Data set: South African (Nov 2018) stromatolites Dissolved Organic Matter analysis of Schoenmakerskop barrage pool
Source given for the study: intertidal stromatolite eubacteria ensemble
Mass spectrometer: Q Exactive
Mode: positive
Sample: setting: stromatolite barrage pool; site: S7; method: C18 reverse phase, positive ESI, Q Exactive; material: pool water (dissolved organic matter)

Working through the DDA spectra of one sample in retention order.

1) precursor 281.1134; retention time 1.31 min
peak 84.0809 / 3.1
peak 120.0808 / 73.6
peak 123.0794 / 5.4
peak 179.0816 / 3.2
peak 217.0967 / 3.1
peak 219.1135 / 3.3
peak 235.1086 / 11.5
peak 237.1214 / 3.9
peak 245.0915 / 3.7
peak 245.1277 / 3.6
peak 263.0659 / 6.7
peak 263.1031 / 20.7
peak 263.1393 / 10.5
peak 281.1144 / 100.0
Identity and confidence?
Likely formula C13H16N2O5 ([M+H]+, ion C13H17N2O5+).
Fragment ions: 281.1144 = precursor; 263.1031 = C13H15N2O4+ (loss of H2O); 245.0915 = C13H13N2O3+ (loss of 2 H2O); 235.1086 = C12H15N2O3+ (loss of CH2O2); 219.1135 = C12H15N2O2+ (loss of CH2O3); 217.0967 = C12H13N2O2+ (loss of CH2O2 + H2O); 179.0816 = C9H11N2O2+; 120.0808 = C8H10N+; 84.0809 = C5H10N+

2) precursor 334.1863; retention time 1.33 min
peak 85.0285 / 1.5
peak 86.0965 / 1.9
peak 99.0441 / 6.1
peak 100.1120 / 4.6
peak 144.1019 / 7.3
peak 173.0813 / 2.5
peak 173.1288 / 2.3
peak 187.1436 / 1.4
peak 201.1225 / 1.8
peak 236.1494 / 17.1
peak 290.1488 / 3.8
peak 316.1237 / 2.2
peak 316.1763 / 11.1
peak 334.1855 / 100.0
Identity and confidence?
Tentative composition C15H28NO7+. Another ion of the same compound would help confirm this.
Fragment ions: 334.1855 = precursor; 316.1763 = C15H26NO6+ (loss of H2O); 236.1494 = C10H22NO5+ (loss of C5H6O2); 173.0813 = C8H13O4+; 144.1019 = C7H14NO2+; 100.1120 = C6H14N+; 99.0441 = C5H7O2+; 86.0965 = C5H12N+; 85.0285 = C4H5O2+

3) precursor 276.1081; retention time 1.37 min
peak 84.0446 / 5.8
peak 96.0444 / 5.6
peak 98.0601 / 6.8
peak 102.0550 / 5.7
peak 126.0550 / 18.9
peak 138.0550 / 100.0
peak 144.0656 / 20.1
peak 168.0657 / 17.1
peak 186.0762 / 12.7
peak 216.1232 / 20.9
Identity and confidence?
Composition C11H18NO7+; not identified further. Class: Organooxygen compounds.
Fragment ions: 186.0762 = C8H12NO4+ (loss of C3H6O3); 168.0657 = C8H10NO3+; 144.0656 = C6H10NO3+; 138.0550 = C7H8NO2+; 126.0550 = C6H8NO2+; 102.0550 = C4H8NO2+; 98.0601 = C5H8NO+; 96.0444 = C5H6NO+; 84.0446 = C4H6NO+

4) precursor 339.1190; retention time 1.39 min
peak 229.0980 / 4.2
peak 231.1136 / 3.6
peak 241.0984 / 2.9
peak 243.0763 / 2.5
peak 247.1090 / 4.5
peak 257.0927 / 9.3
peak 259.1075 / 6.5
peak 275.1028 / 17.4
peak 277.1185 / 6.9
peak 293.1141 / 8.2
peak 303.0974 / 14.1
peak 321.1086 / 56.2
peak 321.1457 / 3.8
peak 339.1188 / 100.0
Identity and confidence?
Likely formula C15H18N2O7 ([M+H]+, ion C15H19N2O7+).
Fragment ions: 339.1188 = precursor; 321.1086 = C15H17N2O6+ (loss of H2O); 303.0974 = C15H15N2O5+ (loss of 2 H2O); 293.1141 = C14H17N2O5+ (loss of CH2O2); 277.1185 = C14H17N2O4+ (loss of CH2O3); 275.1028 = C14H15N2O4+ (loss of CH2O2 + H2O); 259.1075 = C14H15N2O3+ (loss of CH4O4); 257.0927 = C14H13N2O3+ (loss of CH6O4); 243.0763 = C13H11N2O3+ (loss of C2H8O4); 231.1136 = C13H15N2O2+; 229.0980 = C13H13N2O2+

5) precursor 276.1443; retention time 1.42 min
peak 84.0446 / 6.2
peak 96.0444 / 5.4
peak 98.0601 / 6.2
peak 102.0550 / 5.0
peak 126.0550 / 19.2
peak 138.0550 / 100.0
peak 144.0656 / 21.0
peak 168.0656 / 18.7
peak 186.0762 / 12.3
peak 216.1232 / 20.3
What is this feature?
Composition C12H22NO6+; not identified further. Class: Organooxygen compounds.
Fragment ions: 216.1232 = C10H18NO4+ (loss of C2H4O2); 186.0762 = C8H12NO4+ (loss of C4H10O2); 144.0656 = C6H10NO3+; 138.0550 = C7H8NO2+; 126.0550 = C6H8NO2+; 102.0550 = C4H8NO2+; 98.0601 = C5H8NO+; 96.0444 = C5H6NO+; 84.0446 = C4H6NO+

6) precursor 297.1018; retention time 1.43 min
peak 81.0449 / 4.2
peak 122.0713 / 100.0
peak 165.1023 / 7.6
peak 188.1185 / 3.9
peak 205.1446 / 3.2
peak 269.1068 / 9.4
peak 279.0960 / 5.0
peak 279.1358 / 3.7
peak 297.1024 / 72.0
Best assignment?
Composition C12H17N4O3S+; not identified further. Class: Diazines.
Fragment ions: 297.1024 = precursor; 269.1068 = C11H17N4O2S+ (loss of CO); 165.1023 = C9H13N2O+; 122.0713 = C6H8N3+; 81.0449 = C4H5N2+

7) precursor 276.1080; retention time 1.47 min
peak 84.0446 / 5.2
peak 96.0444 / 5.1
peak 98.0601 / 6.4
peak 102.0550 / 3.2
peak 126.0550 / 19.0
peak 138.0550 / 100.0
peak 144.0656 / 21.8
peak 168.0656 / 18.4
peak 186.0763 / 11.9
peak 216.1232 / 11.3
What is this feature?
Composition C11H18NO7+; not identified further. Class: Organooxygen compounds.
Fragment ions: 186.0763 = C8H12NO4+ (loss of C3H6O3); 168.0656 = C8H10NO3+; 144.0656 = C6H10NO3+; 138.0550 = C7H8NO2+; 126.0550 = C6H8NO2+; 98.0601 = C5H8NO+; 96.0444 = C5H6NO+; 84.0446 = C4H6NO+

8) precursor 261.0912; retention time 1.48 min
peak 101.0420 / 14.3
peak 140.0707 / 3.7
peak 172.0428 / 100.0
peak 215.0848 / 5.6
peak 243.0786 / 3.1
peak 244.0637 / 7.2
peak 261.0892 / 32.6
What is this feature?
Likely formula C10H16N2O4S ([M+H]+, ion C10H17N2O4S+).
Fragment ions: 261.0892 = precursor; 244.0637 = C10H14NO4S+ (loss of NH3); 215.0848 = C9H15N2O2S+ (loss of CH2O2); 172.0428 = C7H10NO2S+ (loss of C3H7NO2); 101.0420 = C5H9S+

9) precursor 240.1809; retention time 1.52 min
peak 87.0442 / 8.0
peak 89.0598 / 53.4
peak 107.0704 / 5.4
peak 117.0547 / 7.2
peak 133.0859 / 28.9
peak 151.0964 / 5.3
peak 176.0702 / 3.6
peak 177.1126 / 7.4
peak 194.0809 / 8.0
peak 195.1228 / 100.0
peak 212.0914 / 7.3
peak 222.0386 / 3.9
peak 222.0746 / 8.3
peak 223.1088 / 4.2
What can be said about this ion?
Likely formula C10H22O5 ([M+NH4]+, ion C10H26NO5+).
Candidates for C10H22O5 [M+NH4]+, with the chance of each: 3,6,9,12-Tetraoxatetradecan-1-ol, CCOCCOCCOCCOCCO (0.43); none of these (0.57)
Fragment ions: 195.1228 = C8H19O5+ (loss of C2H7N); 177.1126 = C8H17O4+ (loss of C2H9NO); 151.0964 = C6H15O4+ (loss of C4H11NO); 117.0547 = C5H9O3+; 107.0704 = C4H11O3+; 89.0598 = C4H9O2+; 87.0442 = C4H7O2+

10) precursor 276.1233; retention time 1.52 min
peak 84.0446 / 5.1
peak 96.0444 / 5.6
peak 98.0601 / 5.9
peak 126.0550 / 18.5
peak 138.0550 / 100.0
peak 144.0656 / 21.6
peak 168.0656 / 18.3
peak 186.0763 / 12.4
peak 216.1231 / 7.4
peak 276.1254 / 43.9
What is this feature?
Composition C15H18NO4+; not identified further.
Fragment ions: 276.1254 = precursor; 186.0763 = C8H12NO4+ (loss of C7H6); 168.0656 = C8H10NO3+; 144.0656 = C6H10NO3+; 138.0550 = C7H8NO2+; 126.0550 = C6H8NO2+; 98.0601 = C5H8NO+; 96.0444 = C5H6NO+; 84.0446 = C4H6NO+

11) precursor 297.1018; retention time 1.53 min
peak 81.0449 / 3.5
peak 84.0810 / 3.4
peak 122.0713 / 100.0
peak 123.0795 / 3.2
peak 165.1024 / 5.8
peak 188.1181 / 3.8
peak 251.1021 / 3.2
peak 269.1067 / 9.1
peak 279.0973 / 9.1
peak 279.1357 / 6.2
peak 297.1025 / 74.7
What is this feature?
Composition C12H17N4O3S+; not identified further. Class: Diazines.
Fragment ions: 297.1025 = precursor; 269.1067 = C11H17N4O2S+ (loss of CO); 165.1024 = C9H13N2O+; 122.0713 = C6H8N3+

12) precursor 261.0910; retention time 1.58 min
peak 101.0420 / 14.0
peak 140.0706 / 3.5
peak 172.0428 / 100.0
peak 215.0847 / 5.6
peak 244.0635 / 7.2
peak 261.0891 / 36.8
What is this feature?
Likely formula C10H16N2O4S ([M+H]+, ion C10H17N2O4S+). Class: Carboxylic acids and derivatives.
Fragment ions: 261.0891 = precursor; 244.0635 = C10H14NO4S+ (loss of NH3); 215.0847 = C9H15N2O2S+ (loss of CH2O2); 172.0428 = C7H10NO2S+ (loss of C3H7NO2); 101.0420 = C5H9S+

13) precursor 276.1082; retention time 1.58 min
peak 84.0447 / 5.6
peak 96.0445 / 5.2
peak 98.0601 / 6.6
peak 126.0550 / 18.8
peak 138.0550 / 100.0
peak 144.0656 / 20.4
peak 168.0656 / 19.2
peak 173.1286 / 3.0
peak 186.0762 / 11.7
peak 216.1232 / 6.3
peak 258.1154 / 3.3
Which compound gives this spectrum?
Composition C11H18NO7+; not identified further. Class: Organooxygen compounds.
Fragment ions: 186.0762 = C8H12NO4+ (loss of C3H6O3); 168.0656 = C8H10NO3+; 144.0656 = C6H10NO3+; 138.0550 = C7H8NO2+; 126.0550 = C6H8NO2+; 98.0601 = C5H8NO+; 96.0445 = C5H6NO+; 84.0447 = C4H6NO+

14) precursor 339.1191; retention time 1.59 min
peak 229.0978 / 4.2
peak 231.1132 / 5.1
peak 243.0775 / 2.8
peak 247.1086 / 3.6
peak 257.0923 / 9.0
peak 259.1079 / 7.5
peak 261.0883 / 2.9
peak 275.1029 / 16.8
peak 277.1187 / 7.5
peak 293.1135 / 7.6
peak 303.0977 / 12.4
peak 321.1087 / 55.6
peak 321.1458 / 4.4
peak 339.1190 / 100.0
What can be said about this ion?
Likely formula C15H18N2O7 ([M+H]+, ion C15H19N2O7+).
Fragment ions: 339.1190 = precursor; 321.1087 = C15H17N2O6+ (loss of H2O); 303.0977 = C15H15N2O5+ (loss of 2 H2O); 293.1135 = C14H17N2O5+ (loss of CH2O2); 277.1187 = C14H17N2O4+ (loss of CH2O3); 275.1029 = C14H15N2O4+ (loss of CH2O2 + H2O); 259.1079 = C14H15N2O3+ (loss of CH4O4); 257.0923 = C14H13N2O3+ (loss of CH6O4); 247.1086 = C13H15N2O3+ (loss of C2H4O4); 231.1132 = C13H15N2O2+; 229.0978 = C13H13N2O2+

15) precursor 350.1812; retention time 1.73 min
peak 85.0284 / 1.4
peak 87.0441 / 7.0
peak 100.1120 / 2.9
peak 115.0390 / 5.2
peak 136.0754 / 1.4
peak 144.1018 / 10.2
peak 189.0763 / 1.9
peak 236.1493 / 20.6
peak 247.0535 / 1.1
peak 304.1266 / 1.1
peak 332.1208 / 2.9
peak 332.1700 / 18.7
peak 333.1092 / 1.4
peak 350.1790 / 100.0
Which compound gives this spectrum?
Tentative composition C15H28NO8+.
Fragment ions: 350.1790 = precursor; 332.1700 = C15H26NO7+ (loss of H2O); 236.1493 = C10H22NO5+; 189.0763 = C8H13O5+; 144.1018 = C7H14NO2+; 136.0754 = C8H10NO+; 115.0390 = C5H7O3+; 100.1120 = C6H14N+; 87.0441 = C4H7O2+; 85.0284 = C4H5O2+

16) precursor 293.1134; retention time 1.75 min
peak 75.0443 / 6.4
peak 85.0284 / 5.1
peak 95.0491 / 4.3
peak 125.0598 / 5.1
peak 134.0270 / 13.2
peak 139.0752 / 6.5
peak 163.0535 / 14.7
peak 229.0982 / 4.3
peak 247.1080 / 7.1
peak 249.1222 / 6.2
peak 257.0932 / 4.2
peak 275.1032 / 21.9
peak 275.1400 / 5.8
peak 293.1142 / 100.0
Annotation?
Composition C14H17N2O5+; not identified further.
Fragment ions: 293.1142 = precursor; 275.1032 = C14H15N2O4+ (loss of H2O); 247.1080 = C13H15N2O3+ (loss of CH2O2); 163.0535 = C13H7+; 139.0752 = C8H11O2+; 125.0598 = C7H9O2+; 95.0491 = C6H7O+; 85.0284 = C4H5O2+; 75.0443 = C3H7O2+

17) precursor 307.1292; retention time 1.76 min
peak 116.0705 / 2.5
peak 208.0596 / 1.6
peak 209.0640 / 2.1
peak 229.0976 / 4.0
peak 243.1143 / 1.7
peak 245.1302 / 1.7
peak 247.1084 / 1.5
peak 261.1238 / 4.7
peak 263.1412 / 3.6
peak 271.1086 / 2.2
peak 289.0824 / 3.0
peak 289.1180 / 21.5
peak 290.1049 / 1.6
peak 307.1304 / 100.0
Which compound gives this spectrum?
Composition C15H19N2O5+; not identified further.
Fragment ions: 307.1304 = precursor; 289.1180 = C15H17N2O4+ (loss of H2O); 271.1086 = C15H15N2O3+ (loss of 2 H2O); 261.1238 = C14H17N2O3+ (loss of CH2O2); 247.1084 = C13H15N2O3+ (loss of C2H4O2); 229.0976 = C13H13N2O2+ (loss of C2H6O3); 208.0596 = C10H10NO4+ (loss of C5H9NO); 116.0705 = C5H10NO2+

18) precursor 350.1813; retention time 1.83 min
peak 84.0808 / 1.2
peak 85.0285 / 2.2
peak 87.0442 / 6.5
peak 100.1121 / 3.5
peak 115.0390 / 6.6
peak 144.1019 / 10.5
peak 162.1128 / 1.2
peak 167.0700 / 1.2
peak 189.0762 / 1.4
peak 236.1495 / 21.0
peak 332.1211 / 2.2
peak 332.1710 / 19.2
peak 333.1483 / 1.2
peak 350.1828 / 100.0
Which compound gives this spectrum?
Tentative composition C15H28NO8+.
Fragment ions: 350.1828 = precursor; 332.1710 = C15H26NO7+ (loss of H2O); 236.1495 = C10H22NO5+; 189.0762 = C8H13O5+; 167.0700 = C9H11O3+; 162.1128 = C7H16NO3+; 144.1019 = C7H14NO2+; 115.0390 = C5H7O3+; 100.1121 = C6H14N+; 87.0442 = C4H7O2+; 85.0285 = C4H5O2+; 84.0808 = C5H10N+

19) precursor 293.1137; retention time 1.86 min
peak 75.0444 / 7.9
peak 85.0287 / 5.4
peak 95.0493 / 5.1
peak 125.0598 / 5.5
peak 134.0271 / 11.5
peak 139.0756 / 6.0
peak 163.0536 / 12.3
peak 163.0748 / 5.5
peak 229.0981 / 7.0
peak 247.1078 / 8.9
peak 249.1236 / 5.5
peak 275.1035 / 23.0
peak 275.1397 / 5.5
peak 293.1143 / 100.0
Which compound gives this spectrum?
Composition C14H17N2O5+; not identified further.
Fragment ions: 293.1143 = precursor; 275.1035 = C14H15N2O4+ (loss of H2O); 249.1236 = C13H17N2O3+ (loss of CO2); 247.1078 = C13H15N2O3+ (loss of CH2O2); 229.0981 = C13H13N2O2+ (loss of CH2O2 + H2O); 163.0748 = C10H11O2+; 163.0536 = C13H7+; 139.0756 = C8H11O2+; 125.0598 = C7H9O2+; 95.0493 = C6H7O+; 85.0287 = C4H5O2+; 75.0444 = C3H7O2+

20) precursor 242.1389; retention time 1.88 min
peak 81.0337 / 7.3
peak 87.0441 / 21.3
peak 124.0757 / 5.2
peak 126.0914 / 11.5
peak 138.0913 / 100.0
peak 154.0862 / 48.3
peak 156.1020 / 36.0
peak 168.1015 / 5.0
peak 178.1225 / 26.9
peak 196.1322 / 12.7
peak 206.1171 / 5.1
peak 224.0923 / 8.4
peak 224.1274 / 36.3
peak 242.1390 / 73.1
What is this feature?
Likely formula C12H19NO4 ([M+H]+, ion C12H20NO4+).
Fragment ions: 242.1390 = precursor; 224.1274 = C12H18NO3+ (loss of H2O); 206.1171 = C12H16NO2+ (loss of 2 H2O); 196.1322 = C11H18NO2+ (loss of CH2O2); 178.1225 = C11H16NO+ (loss of CH2O2 + H2O); 168.1015 = C9H14NO2+ (loss of C3H6O2); 156.1020 = C8H14NO2+ (loss of C4H6O2); 154.0862 = C8H12NO2+ (loss of C4H8O2); 138.0913 = C8H12NO+; 126.0914 = C7H12NO+; 124.0757 = C7H10NO+; 87.0441 = C4H7O2+; 81.0337 = C5H5O+

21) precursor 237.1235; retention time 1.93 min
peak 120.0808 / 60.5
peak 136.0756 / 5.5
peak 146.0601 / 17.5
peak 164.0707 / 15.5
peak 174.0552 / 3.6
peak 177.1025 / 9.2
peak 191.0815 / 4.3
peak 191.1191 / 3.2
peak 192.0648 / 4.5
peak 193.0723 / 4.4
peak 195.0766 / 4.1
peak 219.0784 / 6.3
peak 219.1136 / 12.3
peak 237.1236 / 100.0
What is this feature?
Likely formula C12H16N2O3 ([M+H]+, ion C12H17N2O3+).
Fragment ions: 237.1236 = precursor; 219.1136 = C12H15N2O2+ (loss of H2O); 195.0766 = C9H11N2O3+ (loss of C3H6); 192.0648 = C10H10NO3+ (loss of C2H7N); 191.0815 = C10H11N2O2+ (loss of C2H6O); 177.1025 = C10H13N2O+ (loss of C2H4O2); 174.0552 = C10H8NO2+ (loss of C2H9NO); 164.0707 = C9H10NO2+ (loss of C3H7NO); 146.0601 = C9H8NO+ (loss of C3H9NO2); 136.0756 = C8H10NO+; 120.0808 = C8H10N+

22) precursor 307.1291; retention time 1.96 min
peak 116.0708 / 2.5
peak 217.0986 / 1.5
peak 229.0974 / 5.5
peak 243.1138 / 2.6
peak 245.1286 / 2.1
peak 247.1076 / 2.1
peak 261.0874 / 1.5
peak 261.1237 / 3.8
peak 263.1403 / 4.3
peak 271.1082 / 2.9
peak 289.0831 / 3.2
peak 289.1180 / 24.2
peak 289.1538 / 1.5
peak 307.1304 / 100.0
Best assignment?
Composition C15H19N2O5+; not identified further.
Fragment ions: 307.1304 = precursor; 289.1180 = C15H17N2O4+ (loss of H2O); 271.1082 = C15H15N2O3+ (loss of 2 H2O); 261.1237 = C14H17N2O3+ (loss of CH2O2); 261.0874 = C13H13N2O4+ (loss of C2H6O); 247.1076 = C13H15N2O3+ (loss of C2H4O2); 245.1286 = C14H17N2O2+ (loss of CH2O3); 229.0974 = C13H13N2O2+ (loss of C2H6O3); 116.0708 = C5H10NO2+

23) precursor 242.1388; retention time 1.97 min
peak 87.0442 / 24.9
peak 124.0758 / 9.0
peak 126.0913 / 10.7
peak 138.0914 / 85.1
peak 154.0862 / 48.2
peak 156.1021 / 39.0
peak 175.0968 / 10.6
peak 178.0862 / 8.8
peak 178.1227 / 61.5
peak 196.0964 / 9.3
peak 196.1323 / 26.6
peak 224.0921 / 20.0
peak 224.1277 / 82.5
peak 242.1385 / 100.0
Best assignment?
Likely formula C12H19NO4 ([M+H]+, ion C12H20NO4+).
Fragment ions: 242.1385 = precursor; 224.1277 = C12H18NO3+ (loss of H2O); 196.1323 = C11H18NO2+ (loss of CH2O2); 196.0964 = C10H14NO3+ (loss of C2H6O); 178.1227 = C11H16NO+ (loss of CH2O2 + H2O); 178.0862 = C10H12NO2+ (loss of C2H8O2); 175.0968 = C8H15O4+ (loss of C4H5N); 156.1021 = C8H14NO2+ (loss of C4H6O2); 154.0862 = C8H12NO2+ (loss of C4H8O2); 138.0914 = C8H12NO+; 126.0913 = C7H12NO+; 124.0758 = C7H10NO+; 87.0442 = C4H7O2+

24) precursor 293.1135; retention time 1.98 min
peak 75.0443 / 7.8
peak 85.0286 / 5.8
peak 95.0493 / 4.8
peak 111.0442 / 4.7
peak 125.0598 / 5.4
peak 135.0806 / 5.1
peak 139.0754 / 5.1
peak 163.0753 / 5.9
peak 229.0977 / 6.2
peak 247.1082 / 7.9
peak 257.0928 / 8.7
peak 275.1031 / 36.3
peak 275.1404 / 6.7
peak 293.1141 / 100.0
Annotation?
Composition C14H17N2O5+; not identified further.
Fragment ions: 293.1141 = precursor; 275.1031 = C14H15N2O4+ (loss of H2O); 257.0928 = C14H13N2O3+ (loss of 2 H2O); 247.1082 = C13H15N2O3+ (loss of CH2O2); 229.0977 = C13H13N2O2+ (loss of CH2O2 + H2O); 163.0753 = C10H11O2+; 139.0754 = C8H11O2+; 125.0598 = C7H9O2+; 111.0442 = C6H7O2+; 95.0493 = C6H7O+; 85.0286 = C4H5O2+; 75.0443 = C3H7O2+

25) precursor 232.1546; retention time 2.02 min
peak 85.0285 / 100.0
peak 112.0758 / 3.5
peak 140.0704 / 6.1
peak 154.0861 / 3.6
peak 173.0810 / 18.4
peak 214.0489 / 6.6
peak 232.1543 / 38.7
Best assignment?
[M+H]+ of CAR 4:0, C11H21NO4 (rule-based lipid annotation).
Fragment ions: 232.1543 = precursor; 173.0810 = C8H13O4+ (loss of C3H9N); 85.0285 = C4H5O2+

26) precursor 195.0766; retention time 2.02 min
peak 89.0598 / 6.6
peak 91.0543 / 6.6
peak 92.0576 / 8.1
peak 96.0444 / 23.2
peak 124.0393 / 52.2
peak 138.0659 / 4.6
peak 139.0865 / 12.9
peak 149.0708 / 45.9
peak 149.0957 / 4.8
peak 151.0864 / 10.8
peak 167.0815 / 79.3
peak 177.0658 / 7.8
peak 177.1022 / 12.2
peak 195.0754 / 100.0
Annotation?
Composition C9H11N2O3+; not identified further.
Fragment ions: 195.0754 = precursor; 177.0658 = C9H9N2O2+ (loss of H2O); 167.0815 = C8H11N2O2+ (loss of CO); 151.0864 = C8H11N2O+ (loss of CO2); 149.0708 = C8H9N2O+ (loss of CH2O2); 139.0865 = C7H11N2O+ (loss of C2O2); 124.0393 = C6H6NO2+ (loss of C3H5NO); 96.0444 = C5H6NO+ (loss of C4H5NO2); 91.0543 = C7H7+

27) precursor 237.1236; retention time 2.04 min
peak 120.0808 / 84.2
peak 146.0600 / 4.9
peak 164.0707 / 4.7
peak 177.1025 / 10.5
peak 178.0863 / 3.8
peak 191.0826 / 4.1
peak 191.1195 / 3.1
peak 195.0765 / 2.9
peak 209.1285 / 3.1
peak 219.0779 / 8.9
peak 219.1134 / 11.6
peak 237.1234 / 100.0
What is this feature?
Likely formula C12H16N2O3 ([M+H]+, ion C12H17N2O3+).
Fragment ions: 237.1234 = precursor; 219.1134 = C12H15N2O2+ (loss of H2O); 178.0863 = C10H12NO2+ (loss of C2H5NO); 177.1025 = C10H13N2O+ (loss of C2H4O2); 164.0707 = C9H10NO2+ (loss of C3H7NO); 146.0600 = C9H8NO+ (loss of C3H9NO2); 120.0808 = C8H10N+

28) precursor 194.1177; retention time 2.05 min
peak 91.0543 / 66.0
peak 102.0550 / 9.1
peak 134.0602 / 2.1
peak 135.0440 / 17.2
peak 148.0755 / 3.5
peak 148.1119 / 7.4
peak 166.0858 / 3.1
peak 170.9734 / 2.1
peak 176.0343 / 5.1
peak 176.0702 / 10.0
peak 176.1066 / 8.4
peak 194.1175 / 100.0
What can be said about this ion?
Composition C11H16NO2+; not identified further.
Fragment ions: 194.1175 = precursor; 176.1066 = C11H14NO+ (loss of H2O); 166.0858 = C9H12NO2+ (loss of C2H4); 148.1119 = C10H14N+ (loss of CH2O2); 148.0755 = C9H10NO+ (loss of C2H6O); 135.0440 = C8H7O2+ (loss of C3H9N); 102.0550 = C4H8NO2+ (loss of C7H8); 91.0543 = C7H7+

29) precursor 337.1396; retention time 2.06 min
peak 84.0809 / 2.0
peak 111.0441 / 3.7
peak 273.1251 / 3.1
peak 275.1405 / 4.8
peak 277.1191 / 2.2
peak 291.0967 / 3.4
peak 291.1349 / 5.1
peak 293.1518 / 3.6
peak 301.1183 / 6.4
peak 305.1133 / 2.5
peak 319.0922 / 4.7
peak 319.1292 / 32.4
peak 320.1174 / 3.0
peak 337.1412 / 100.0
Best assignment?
Tentative composition C16H21N2O6+.
Fragment ions: 337.1412 = precursor; 319.1292 = C16H19N2O5+ (loss of H2O); 305.1133 = C15H17N2O5+ (loss of CH4O); 301.1183 = C16H17N2O4+ (loss of 2 H2O); 291.1349 = C15H19N2O4+ (loss of CH2O2); 291.0967 = C14H15N2O5+ (loss of C2H6O); 277.1191 = C14H17N2O4+ (loss of C2H4O2); 111.0441 = C6H7O2+; 84.0809 = C5H10N+

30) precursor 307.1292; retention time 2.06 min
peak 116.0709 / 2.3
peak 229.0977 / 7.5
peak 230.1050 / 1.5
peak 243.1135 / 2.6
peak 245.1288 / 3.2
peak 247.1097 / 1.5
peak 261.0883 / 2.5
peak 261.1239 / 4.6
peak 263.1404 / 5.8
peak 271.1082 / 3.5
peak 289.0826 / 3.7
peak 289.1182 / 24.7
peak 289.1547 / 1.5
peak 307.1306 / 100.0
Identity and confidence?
Composition C15H19N2O5+; not identified further.
Fragment ions: 307.1306 = precursor; 289.1182 = C15H17N2O4+ (loss of H2O); 271.1082 = C15H15N2O3+ (loss of 2 H2O); 261.1239 = C14H17N2O3+ (loss of CH2O2); 245.1288 = C14H17N2O2+ (loss of CH2O3); 243.1135 = C14H15N2O2+ (loss of CH2O2 + H2O); 229.0977 = C13H13N2O2+ (loss of C2H6O3); 116.0709 = C5H10NO2+

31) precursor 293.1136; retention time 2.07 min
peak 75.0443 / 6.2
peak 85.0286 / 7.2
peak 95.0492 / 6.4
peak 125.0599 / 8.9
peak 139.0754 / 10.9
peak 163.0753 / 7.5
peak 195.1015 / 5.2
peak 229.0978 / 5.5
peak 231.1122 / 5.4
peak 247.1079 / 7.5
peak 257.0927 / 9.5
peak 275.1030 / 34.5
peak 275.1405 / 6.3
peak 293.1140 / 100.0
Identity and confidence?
Composition C14H17N2O5+; not identified further.
Fragment ions: 293.1140 = precursor; 275.1030 = C14H15N2O4+ (loss of H2O); 257.0927 = C14H13N2O3+ (loss of 2 H2O); 247.1079 = C13H15N2O3+ (loss of CH2O2); 231.1122 = C13H15N2O2+ (loss of CH2O3); 229.0978 = C13H13N2O2+ (loss of CH2O2 + H2O); 195.1015 = C11H15O3+ (loss of C3H2N2O2); 163.0753 = C10H11O2+; 139.0754 = C8H11O2+; 125.0599 = C7H9O2+; 95.0492 = C6H7O+; 85.0286 = C4H5O2+; 75.0443 = C3H7O2+

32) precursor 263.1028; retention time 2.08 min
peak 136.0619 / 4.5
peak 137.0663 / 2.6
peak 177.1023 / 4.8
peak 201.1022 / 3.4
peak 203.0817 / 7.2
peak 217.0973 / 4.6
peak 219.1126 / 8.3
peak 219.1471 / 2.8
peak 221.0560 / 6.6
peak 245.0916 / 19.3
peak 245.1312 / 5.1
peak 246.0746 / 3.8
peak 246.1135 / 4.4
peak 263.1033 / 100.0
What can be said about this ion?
Tentative composition C13H15N2O4+.
Fragment ions: 263.1033 = precursor; 245.0916 = C13H13N2O3+ (loss of H2O); 221.0560 = C10H9N2O4+ (loss of C3H6); 219.1126 = C12H15N2O2+ (loss of CO2); 217.0973 = C12H13N2O2+ (loss of CH2O2); 203.0817 = C11H11N2O2+ (loss of C2H4O2); 201.1022 = C12H13N2O+ (loss of CH2O3); 177.1023 = C10H13N2O+ (loss of C3H2O3)

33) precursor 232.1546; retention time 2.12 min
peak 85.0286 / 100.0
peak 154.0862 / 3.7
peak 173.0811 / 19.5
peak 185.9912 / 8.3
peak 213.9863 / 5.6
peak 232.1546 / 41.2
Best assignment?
Lipid: CAR 4:0 (C11H21NO4, [M+H]+).
Fragment ions: 232.1546 = precursor; 173.0811 = C8H13O4+ (loss of C3H9N); 85.0286 = C4H5O2+
